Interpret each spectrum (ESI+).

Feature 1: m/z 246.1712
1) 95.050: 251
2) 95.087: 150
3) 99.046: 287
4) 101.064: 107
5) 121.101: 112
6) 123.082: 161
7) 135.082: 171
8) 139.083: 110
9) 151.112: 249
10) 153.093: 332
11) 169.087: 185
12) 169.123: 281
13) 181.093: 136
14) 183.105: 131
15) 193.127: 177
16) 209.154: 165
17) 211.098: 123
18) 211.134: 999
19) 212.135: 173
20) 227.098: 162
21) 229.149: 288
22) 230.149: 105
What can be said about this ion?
The ion is C12H24NO4+. Eluted at 2.0 min.
Peak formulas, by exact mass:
m/z 211.134 C12H19O3+ loss of H2O + NH3
m/z 183.105 C10H15O3+ loss of C2H9NO
m/z 169.123 C10H17O2+ loss of C2H7NO2
m/z 169.087 C9H13O3+ loss of C3H11NO
m/z 153.093 C9H13O2+ loss of C3H11NO2
m/z 151.112 C10H15O+ loss of C2H9NO3
m/z 135.082 C9H11O+
m/z 123.082 C8H11O+
m/z 121.101 C9H13+
m/z 99.046 C5H7O2+
m/z 95.087 C7H11+
m/z 95.050 C6H7O+

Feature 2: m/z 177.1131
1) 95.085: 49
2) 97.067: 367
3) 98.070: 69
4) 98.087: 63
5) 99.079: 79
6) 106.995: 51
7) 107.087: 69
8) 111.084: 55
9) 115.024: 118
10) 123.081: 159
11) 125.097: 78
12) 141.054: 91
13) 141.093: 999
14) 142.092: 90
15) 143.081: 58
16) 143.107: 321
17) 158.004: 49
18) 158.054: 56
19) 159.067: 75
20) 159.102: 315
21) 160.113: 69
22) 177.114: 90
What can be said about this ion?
Ion C8H17O4+, likely [M+H]+ of C8H16O4; structure open. Eluted at 0.8 min.
Peak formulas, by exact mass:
m/z 177.114 precursor
m/z 159.102 C8H15O3+ loss of H2O
m/z 141.093 C8H13O2+ loss of 2 H2O
m/z 123.081 C8H11O+ loss of 3 H2O
m/z 97.067 C6H9O+ loss of C2H8O3
m/z 95.085 C7H11+ loss of CH6O4

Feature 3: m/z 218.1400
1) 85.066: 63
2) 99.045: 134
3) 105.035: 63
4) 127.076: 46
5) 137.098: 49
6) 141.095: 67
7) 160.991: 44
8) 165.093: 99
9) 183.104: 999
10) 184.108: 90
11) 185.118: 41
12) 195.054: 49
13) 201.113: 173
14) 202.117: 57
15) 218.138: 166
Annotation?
Ion C10H20NO4+, likely [M+NH4]+ of C10H16O4; structure open. Eluted at 1.6 min.
Candidates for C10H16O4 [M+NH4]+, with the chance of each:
6,9-dioxo-decanoic acid, CC(=O)CCC(=O)CCCCC(=O)O, p=27%
2-[1-(carboxymethyl)cyclohexyl]acetic acid, O=C(O)CC1(CC(=O)O)CCCCC1, p=5%
other, p=68%
Peak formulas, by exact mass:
m/z 201.113 C10H17O4+ loss of NH3
m/z 183.104 C10H15O3+ loss of H2O + NH3
m/z 165.093 C10H13O2+ loss of 2 H2O + NH3
m/z 137.098 C9H13O+ loss of CH7NO3
m/z 127.076 C7H11O2+ loss of C3H9NO2
m/z 105.035 C7H5O+
m/z 99.045 C5H7O2+
m/z 85.066 C5H9O+

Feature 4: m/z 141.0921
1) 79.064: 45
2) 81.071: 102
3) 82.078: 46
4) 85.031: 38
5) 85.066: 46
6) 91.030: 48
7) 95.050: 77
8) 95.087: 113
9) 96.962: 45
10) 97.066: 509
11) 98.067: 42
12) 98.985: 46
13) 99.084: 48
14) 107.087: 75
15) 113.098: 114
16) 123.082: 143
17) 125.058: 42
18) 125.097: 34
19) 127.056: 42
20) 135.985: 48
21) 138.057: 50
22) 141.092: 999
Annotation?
The ion is C8H13O2+. Eluted at 1.4 min.
Peak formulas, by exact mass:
m/z 141.092 precursor
m/z 123.082 C8H11O+ loss of H2O
m/z 113.098 C7H13O+ loss of CO
m/z 97.066 C6H9O+ loss of C2H4O
m/z 95.087 C7H11+ loss of CH2O2
m/z 95.050 C6H7O+ loss of C2H6O
m/z 85.066 C5H9O+ loss of C3H4O
m/z 85.031 C4H5O2+ loss of C4H8
m/z 81.071 C6H9+ loss of C2H4O2

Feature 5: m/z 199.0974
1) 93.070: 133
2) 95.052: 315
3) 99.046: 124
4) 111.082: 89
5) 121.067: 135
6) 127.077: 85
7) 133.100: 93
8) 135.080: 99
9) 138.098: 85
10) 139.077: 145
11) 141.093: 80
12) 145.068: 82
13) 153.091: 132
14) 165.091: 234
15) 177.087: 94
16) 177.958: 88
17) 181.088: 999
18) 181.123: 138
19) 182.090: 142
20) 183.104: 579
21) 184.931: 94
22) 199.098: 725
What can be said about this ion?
The ion is C10H15O4+. Eluted at 1.7 min.
Peak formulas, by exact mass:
m/z 199.098 precursor
m/z 181.088 C10H13O3+ loss of H2O
m/z 153.091 C9H13O2+ loss of CH2O2
m/z 141.093 C8H13O2+ loss of C2H2O2
m/z 139.077 C8H11O2+ loss of C2H4O2
m/z 135.080 C9H11O+ loss of CH2O2 + H2O
m/z 127.077 C7H11O2+ loss of C3H4O2
m/z 121.067 C8H9O+ loss of C2H6O3
m/z 111.082 C7H11O+ loss of C3H4O3
m/z 99.046 C5H7O2+
m/z 93.070 C7H9+

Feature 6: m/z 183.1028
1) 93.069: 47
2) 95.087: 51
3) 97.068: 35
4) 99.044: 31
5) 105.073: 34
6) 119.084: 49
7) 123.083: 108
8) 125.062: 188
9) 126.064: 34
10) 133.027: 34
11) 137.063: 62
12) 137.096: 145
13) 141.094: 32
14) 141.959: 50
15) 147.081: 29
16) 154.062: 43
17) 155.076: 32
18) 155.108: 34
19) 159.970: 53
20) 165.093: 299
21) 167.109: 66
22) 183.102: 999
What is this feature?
The ion is C10H15O3+. Eluted at 1.6 min.
Peak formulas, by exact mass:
m/z 183.102 precursor
m/z 165.093 C10H13O2+ loss of H2O
m/z 155.108 C9H15O2+ loss of CO
m/z 147.081 C10H11O+ loss of 2 H2O
m/z 137.096 C9H13O+ loss of CH2O2
m/z 137.063 C8H9O2+ loss of C2H6O
m/z 125.062 C7H9O2+ loss of C3H6O
m/z 123.083 C8H11O+ loss of C2H4O2
m/z 99.044 C5H7O2+ loss of C5H8O
m/z 95.087 C7H11+ loss of C3H4O3

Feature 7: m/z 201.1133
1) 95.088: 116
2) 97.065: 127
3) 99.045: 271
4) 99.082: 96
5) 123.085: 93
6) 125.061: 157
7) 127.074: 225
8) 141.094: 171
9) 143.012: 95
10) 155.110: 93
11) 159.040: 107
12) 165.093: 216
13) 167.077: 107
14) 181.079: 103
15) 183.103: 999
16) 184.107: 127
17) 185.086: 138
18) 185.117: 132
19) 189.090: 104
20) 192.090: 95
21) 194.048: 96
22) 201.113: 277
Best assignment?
The ion is C10H17O4+. Eluted at 1.8 min.
Peak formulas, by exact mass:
m/z 201.113 precursor
m/z 183.103 C10H15O3+ loss of H2O
m/z 165.093 C10H13O2+ loss of 2 H2O
m/z 155.110 C9H15O2+ loss of CH2O2
m/z 141.094 C8H13O2+ loss of C2H4O2
m/z 125.061 C7H9O2+ loss of C3H8O2
m/z 99.082 C6H11O+
m/z 99.045 C5H7O2+
m/z 97.065 C6H9O+

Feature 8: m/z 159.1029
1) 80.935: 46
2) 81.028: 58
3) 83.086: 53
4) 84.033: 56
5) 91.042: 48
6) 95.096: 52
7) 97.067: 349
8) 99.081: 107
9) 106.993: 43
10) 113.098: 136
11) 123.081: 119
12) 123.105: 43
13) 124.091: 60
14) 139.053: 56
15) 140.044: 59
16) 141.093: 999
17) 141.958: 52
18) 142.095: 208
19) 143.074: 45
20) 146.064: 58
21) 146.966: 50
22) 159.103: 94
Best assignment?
The ion is C8H15O3+. Eluted at 1.4 min.
Peak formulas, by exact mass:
m/z 159.103 precursor
m/z 141.093 C8H13O2+ loss of H2O
m/z 123.081 C8H11O+ loss of 2 H2O
m/z 113.098 C7H13O+ loss of CH2O2
m/z 99.081 C6H11O+ loss of C2H4O2
m/z 97.067 C6H9O+ loss of C2H6O2
m/z 83.086 C6H11+ loss of C2H4O3

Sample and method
Species: Homo sapiens
Instrument: maXis
Preparation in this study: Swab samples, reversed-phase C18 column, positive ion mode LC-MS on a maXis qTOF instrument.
Method: C18 column, positive mode, maXis
Material: skin swab, navel
Study: Surferbiome Morocco
Keywords: surferbiome, americangut
Accession: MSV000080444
